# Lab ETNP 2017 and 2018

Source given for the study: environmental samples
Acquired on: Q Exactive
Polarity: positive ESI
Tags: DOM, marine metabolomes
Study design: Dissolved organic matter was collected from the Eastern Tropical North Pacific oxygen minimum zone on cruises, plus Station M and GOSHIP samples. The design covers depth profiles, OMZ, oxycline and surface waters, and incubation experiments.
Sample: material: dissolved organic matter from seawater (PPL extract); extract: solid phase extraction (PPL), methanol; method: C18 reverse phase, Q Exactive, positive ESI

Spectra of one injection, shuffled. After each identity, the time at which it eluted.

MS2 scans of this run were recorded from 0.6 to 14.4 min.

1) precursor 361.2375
81.0701 [1000][C6H9+] 93.0695 [67][C7H9+] 95.0856 [67][C7H11+] 99.0805 [880][C6H11O+] 119.0854 [165][C9H11+] 145.1011 [63][C11H13+] 221.1325 [139] 236.1561 [64] 249.1272 [63] 263.1636 [65][C16H23O3+ loss of C6H10O] 281.1525 [126][C19H21O2+ loss of C3H12O2] 329.2107 [144][C21H29O3+ loss of CH4O] 346.0571 [226] 361.2361 [330][precursor]
Annotation: The ion is C22H33O4+. (p = 1.00). Retention 10.95 min.

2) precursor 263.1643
119.0856 [69][C9H11+] 133.1012 [66][C10H13+] 135.0805 [45] 147.0806 [113][C10H11O+] 157.1013 [44][C12H13+] 159.1169 [61][C12H15+] 161.0962 [105][C11H13O+] 185.0966 [43] 185.1323 [50][C14H17+ loss of C2H6O3] 189.0907 [90][C12H13O2+ loss of C4H10O] 203.1433 [94][C14H19O+ loss of C2H4O2] 207.1018 [96][C12H15O3+ loss of C4H8] 245.1537 [77][C16H21O2+ loss of H2O] 263.1641 [1000][precursor]
Annotation: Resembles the [M+H]+ spectrum of Terrecyclic Acid (C=C1C(=O)CC2C3CCC(C(=O)O)C12CC3(C)C, m/z 249.1485); the precursor differs by +CH2. Likely C16H22O3, observed as [M+H]+. The link is tentative. Retention 7.58 min.

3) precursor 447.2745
93.0700 [156][C7H9+] 95.0855 [159][C7H11+] 107.0853 [136][C8H11+] 109.1012 [132][C8H13+] 121.1010 [239][C9H13+] 131.0856 [141][C10H11+] 133.1012 [149][C10H13+] 145.1009 [137][C11H13+] 149.0963 [1000][C10H13O+] 157.1011 [134][C12H13+] 215.1067 [152][C14H15O2+] 271.1693 [394][C18H23O2+] 293.1519 [225] 416.2424 [162]
Annotation: The ion is C26H39O6+. (p = 0.95). Retention 10.29 min.

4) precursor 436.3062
93.0700 [161][C7H9+] 97.0649 [396][C6H9O+] 121.1013 [212][C9H13+] 133.1013 [177][C10H13+] 145.1013 [288][C11H13+] 147.1169 [198][C11H15+] 175.1483 [226][C13H19+] 199.1483 [334][C15H19+] 217.1591 [284] 235.1694 [214] 383.2584 [184][C25H35O3+ loss of 2 H2O + NH3] 401.2692 [1000][C25H37O4+ loss of H2O + NH3] 419.2795 [313][C25H39O5+ loss of NH3] 436.3060 [645][precursor]
Annotation: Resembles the [M+NH4]+ spectrum of 12-Ketolithocholic acid (CC(CCC(=O)O)C1CCC2C3CCC4CC(O)CCC4(C)C3CC(=O)C12C, m/z 408.3108); the precursor differs by +CO. So [M+NH4]+ of C25H38O5. Treat the relationship as a lead only. Retention 10.80 min.

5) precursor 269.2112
81.0702 [789][C6H9+] 93.0700 [608][C7H9+] 95.0855 [971][C7H11+] 97.1011 [658][C7H13+] 107.0855 [833][C8H11+] 109.1014 [614][C8H13+] 121.1012 [571][C9H13+] 145.1014 [606][C11H13+] 157.1014 [668] 209.1324 [734] 223.1481 [603] 237.1487 [524] 251.1429 [618] 251.2003 [1000][C16H27O2+ loss of H2O]
Annotation: The ion is C16H29O3+. (p = 0.97). Retention 10.05 min.

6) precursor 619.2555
369.0307 [14] 444.1965 [17][C31H26NO2+] 445.2004 [48][C28H29O5+] 472.1883 [51] 473.1960 [83] 485.1939 [21] 499.2128 [22] 531.2409 [105] 545.2175 [151][C33H29N4O4+ loss of C3H6O2] 556.7303 [14] 559.2349 [334][C34H31N4O4+ loss of C2H4O2] 587.2277 [14][C35H31N4O5+ loss of CH4O] 591.2631 [78][C35H35N4O5+ loss of CO] 619.2555 [1000][precursor]
Annotation: Ion C36H35N4O6+, likely [M+H]+ of C36H34N4O6; structure open. Class: Tetrapyrroles and derivatives. (p = 0.95). Retention 11.37 min.

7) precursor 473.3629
81.0702 [369][C6H9+] 93.0700 [421][C7H9+] 95.0856 [390][C7H11+] 107.0856 [412][C8H11+] 109.1013 [478][C8H13+] 119.0857 [371][C9H11+] 121.1013 [363][C9H13+] 123.0804 [316][C8H11O+] 133.1012 [448][C10H13+] 135.0801 [327][C9H11O+] 135.1168 [335][C10H15+] 159.1169 [356][C12H15+] 277.1812 [356][C17H25O3+] 473.3636 [1000][precursor]
Annotation: The ion is C30H49O4+. (p = 0.98). Retention 10.28 min.

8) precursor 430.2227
81.0700 [278][C6H9+] 133.0284 [1000][C8H5O2+] 133.1012 [112][C10H13+] 175.1122 [147][C12H15O+] 231.1382 [280][C15H19O2+] 317.1538 [105][C22H21O2+] 335.1629 [115][C22H23O3+ loss of C2H9NO3] 345.1483 [105][C23H21O3+ loss of CH11NO3] 363.1579 [196][C23H23O4+ loss of CH9NO2] 381.1689 [418][C23H25O5+ loss of CH7NO] 399.1802 [180][C23H27O6+ loss of CH5N] 412.2102 [142][C24H30NO5+ loss of H2O] 413.1922 [206] 430.2207 [168][precursor]
Annotation: Best ion formula, uncertain: C24H32NO6+. (p = 0.82). Retention 10.00 min.

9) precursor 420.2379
91.0543 [312][C7H7+] 100.0393 [254][C4H6NO2+] 154.0862 [339][C8H12NO2+] 339.1967 [238][C22H27O3+ loss of CH7NO3] 341.1756 [425][C21H25O4+ loss of C2H9NO2] 342.2082 [333] 352.1917 [278][C22H26NO3+ loss of CH8O3] 356.2231 [250][C22H30NO3+ loss of CH2O2 + H2O] 370.2021 [410][C22H28NO4+ loss of CH6O2] 371.1863 [324][C22H27O5+ loss of CH7NO] 385.2035 [405] 402.2289 [1000][C23H32NO5+ loss of H2O] 403.2137 [833] 420.2379 [336][precursor]
Annotation: The ion is C23H34NO6+. (p = 0.99). Retention 8.36 min.

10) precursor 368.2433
95.0856 [398][C7H11+] 107.0855 [316][C8H11+] 159.1168 [390][C12H15+] 259.1328 [196] 273.1484 [441][C17H21O3+ loss of C3H13NO2] 273.1835 [368] 291.1584 [331][C17H23O4+ loss of C3H11NO] 315.1965 [395][C20H27O3+ loss of 2 H2O + NH3] 319.1537 [409] 319.1903 [311][C19H27O4+ loss of CH7NO] 333.1692 [296] 333.2057 [1000][C20H29O4+ loss of H2O + NH3] 351.1786 [637] 351.2166 [318][C20H31O5+ loss of NH3]
Annotation: Ion C20H34NO5+, likely [M+NH4]+ of C20H30O5; structure open. (p = 0.90). Retention 9.57 min.
